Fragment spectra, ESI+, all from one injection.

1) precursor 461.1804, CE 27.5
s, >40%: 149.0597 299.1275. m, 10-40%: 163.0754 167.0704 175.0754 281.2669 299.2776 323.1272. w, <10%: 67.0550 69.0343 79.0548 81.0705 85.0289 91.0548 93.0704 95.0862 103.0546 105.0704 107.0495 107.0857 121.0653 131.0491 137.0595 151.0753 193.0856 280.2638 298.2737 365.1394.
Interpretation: Peaks explained: 299.1275 C18H19O4+, 167.0704 C9H11O3+, 163.0754 C10H11O2+, 149.0597 C9H9O2+. Composition C24H29O9+; not identified further.

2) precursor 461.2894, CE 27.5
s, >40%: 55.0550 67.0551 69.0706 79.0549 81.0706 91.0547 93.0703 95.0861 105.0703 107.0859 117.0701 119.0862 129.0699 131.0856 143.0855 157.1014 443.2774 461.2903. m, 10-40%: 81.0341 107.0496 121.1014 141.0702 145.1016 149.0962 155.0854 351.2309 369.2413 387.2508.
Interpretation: Composition C27H41O6+; not identified further.

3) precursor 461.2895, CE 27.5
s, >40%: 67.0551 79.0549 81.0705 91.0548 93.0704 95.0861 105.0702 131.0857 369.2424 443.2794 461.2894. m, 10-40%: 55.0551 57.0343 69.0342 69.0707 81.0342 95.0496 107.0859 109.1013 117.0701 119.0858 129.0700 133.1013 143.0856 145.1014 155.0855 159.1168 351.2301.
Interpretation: Composition C27H41O6+; not identified further.

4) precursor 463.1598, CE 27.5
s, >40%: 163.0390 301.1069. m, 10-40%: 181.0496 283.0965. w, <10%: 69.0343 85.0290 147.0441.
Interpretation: Main product ions: 301.1069 C17H17O5+, 283.0965 C17H15O4+, 181.0496 C9H9O4+, 163.0390 C9H7O3+, 147.0441 C9H7O2+, 85.0290 C4H5O2+. Composition C23H27O10+; not identified further.

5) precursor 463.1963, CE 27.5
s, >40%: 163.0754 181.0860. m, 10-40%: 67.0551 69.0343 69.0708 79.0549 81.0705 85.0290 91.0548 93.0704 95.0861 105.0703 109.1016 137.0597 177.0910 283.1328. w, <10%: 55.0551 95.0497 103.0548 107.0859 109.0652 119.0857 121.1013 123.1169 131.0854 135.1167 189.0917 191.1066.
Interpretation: Likely formula C24H30O9 ([M+H]+, ion C24H31O9+).
Chance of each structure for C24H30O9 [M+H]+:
COc1ccc2c(c1CCO)OC(c1ccc(OC3OC(CO)C(O)C(O)C3O)cc1)CC2 (in silico) 0.13
not listed 0.87

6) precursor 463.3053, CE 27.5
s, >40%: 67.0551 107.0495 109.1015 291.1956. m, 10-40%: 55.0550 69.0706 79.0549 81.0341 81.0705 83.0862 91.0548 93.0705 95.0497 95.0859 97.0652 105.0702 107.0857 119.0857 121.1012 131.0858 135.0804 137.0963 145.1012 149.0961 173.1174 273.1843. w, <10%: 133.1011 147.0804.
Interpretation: Fragments: 291.1956 C18H27O3+, 135.0804 C9H11O+, 109.1015 C8H13+, 107.0495 C7H7O+, 93.0705 C7H9+, 67.0551 C5H7+. Composition C27H43O6+; not identified further.

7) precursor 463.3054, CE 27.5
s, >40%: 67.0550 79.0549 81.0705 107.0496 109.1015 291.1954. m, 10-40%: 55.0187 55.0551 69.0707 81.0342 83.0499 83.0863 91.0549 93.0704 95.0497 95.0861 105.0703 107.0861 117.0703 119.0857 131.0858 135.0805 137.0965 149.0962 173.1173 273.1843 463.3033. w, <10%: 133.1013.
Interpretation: Assigned ions: 291.1954 C18H27O3+, 107.0496 C7H7O+, 67.0550 C5H7+. Composition C27H43O6+; not identified further.

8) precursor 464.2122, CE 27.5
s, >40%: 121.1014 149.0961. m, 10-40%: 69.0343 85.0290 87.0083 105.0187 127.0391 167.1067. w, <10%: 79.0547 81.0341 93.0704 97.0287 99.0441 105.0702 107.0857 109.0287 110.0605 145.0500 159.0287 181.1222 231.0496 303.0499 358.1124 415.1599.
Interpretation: Main product ions: 167.1067 C10H15O2+, 149.0961 C10H13O+, 121.1014 C9H13+, 85.0290 C4H5O2+. Likely formula C20H30O11 ([M+NH4]+, ion C20H34NO11+).

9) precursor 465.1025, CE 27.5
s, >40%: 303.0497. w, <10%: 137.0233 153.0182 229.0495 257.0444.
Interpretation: Main product ions: 303.0497 C15H11O7+, 229.0495 C13H9O4+, 153.0182 C7H5O4+. Composition C21H21O12+; not identified further. Likely class: Flavonoids.

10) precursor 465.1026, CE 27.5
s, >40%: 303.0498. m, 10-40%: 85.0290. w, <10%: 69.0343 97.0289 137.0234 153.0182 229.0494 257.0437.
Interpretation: Fragments: 303.0498 C15H11O7+, 229.0494 C13H9O4+, 85.0290 C4H5O2+. [M+H]+, C21H20O12, O=c1c(OC2OC(CO)C(O)C(O)C2O)c(-c2ccc(O)c(O)c2)oc2cc(O)cc(O)c12, Hyperoside [level 2] Alternative with the same formula: Isoquercitroside (O=c1c(OC2OC(C(O)CO)C(O)C2O)c(-c2ccc(O)c(O)c2)oc2cc(O)cc(O)c12). Belongs to Flavonoids.

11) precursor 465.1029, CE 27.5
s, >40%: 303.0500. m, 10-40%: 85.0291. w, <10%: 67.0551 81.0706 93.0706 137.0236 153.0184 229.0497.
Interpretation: Fragments: 303.0500 C15H11O7+, 153.0184 C7H5O4+, 137.0236 C7H5O3+, 85.0291 C4H5O2+. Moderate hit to Hyperoside, O=c1c(OC2OC(CO)C(O)C(O)C2O)c(-c2ccc(O)c(O)c2)oc2cc(O)cc(O)c12; C21H20O12 as [M+H]+. The formula is firmer than the structure. Ambiguous: Isoquercitroside (O=c1c(OC2OC(C(O)CO)C(O)C2O)c(-c2ccc(O)c(O)c2)oc2cc(O)cc(O)c12) fits too. Class: Phenylpropanoids and polyketides / Flavonoids.

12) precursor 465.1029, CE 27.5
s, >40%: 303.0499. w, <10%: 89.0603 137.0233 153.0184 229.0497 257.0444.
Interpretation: Main product ions: 303.0499 C15H11O7+, 229.0497 C13H9O4+. Composition C21H21O12+; not identified further. Likely class: Flavonoids.

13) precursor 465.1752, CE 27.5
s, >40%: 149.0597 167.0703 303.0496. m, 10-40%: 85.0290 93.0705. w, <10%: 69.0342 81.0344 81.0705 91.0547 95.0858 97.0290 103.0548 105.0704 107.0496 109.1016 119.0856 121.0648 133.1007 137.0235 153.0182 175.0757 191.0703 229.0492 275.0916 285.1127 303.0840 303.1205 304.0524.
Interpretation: Fragment formulas: 167.0703 C9H11O3+, 149.0597 C9H9O2+. Likely formula C23H28O10 ([M+H]+, ion C23H29O10+).

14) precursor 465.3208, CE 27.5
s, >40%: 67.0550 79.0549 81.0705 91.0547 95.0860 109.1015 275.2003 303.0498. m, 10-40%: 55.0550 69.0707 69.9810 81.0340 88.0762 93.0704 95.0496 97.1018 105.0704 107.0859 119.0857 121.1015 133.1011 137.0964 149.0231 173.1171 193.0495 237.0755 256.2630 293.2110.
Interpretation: Peaks explained: 109.1015 C8H13+, 79.0549 C6H7+, 67.0550 C5H7+. Composition C27H45O6+; not identified further.

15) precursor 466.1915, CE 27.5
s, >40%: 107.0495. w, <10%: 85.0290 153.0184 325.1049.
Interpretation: Peaks explained: 107.0495 C7H7O+, 85.0290 C4H5O2+. Likely formula C19H28O12 ([M+NH4]+, ion C19H32NO12+). Likely class: Organooxygen compounds.

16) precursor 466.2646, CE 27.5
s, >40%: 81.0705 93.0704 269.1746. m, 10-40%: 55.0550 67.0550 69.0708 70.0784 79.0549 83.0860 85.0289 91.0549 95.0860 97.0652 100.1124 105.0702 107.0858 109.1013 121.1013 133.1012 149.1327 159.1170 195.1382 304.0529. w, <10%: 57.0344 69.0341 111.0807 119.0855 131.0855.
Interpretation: Main product ions: 269.1746 C15H25O4+, 93.0704 C7H9+, 81.0705 C6H9+. Likely formula C21H36O10 ([M+NH4]+, ion C21H40NO10+).

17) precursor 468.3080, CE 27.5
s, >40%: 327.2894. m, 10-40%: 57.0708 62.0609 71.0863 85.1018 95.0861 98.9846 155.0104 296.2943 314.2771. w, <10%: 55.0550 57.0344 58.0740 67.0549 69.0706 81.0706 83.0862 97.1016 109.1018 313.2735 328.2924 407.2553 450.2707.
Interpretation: Fragments: 327.2894 C20H39O3+, 57.0708 C4H9+. Level 3: LPE 17:0 | C22H46NO7P | [M+H]+.

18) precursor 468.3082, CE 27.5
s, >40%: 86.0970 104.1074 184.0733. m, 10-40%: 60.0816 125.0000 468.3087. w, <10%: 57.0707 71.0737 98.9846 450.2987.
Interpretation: Peaks explained: 450.2987 C22H45NO6P+, 184.0733 C5H15NO4P+, 125.0000 C2H6O4P+, 104.1074 C5H14NO+, 86.0970 C5H12N+, 60.0816 C3H10N+. Level 3: LPC 14:0 | C22H46NO7P | [M+H]+. Branching and the place of the chain on the backbone are not determined.

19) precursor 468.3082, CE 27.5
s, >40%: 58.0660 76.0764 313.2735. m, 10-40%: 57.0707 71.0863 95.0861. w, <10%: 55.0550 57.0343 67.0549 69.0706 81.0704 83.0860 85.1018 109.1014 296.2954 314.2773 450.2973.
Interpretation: Peaks explained: 313.2735 C19H37O3+, 76.0764 C3H10NO+, 58.0660 C3H8N+. Composition C22H47NO7P+; not identified further. Likely class: Glycerophospholipids.

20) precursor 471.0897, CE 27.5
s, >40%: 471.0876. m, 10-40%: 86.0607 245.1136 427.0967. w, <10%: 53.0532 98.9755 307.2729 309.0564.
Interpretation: Not annotated.

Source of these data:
Study organism: Morus alba
Acquired on: Q Exactive
Data set: Reference metabolome of Morus alba, several tissues, redundant spectra removed
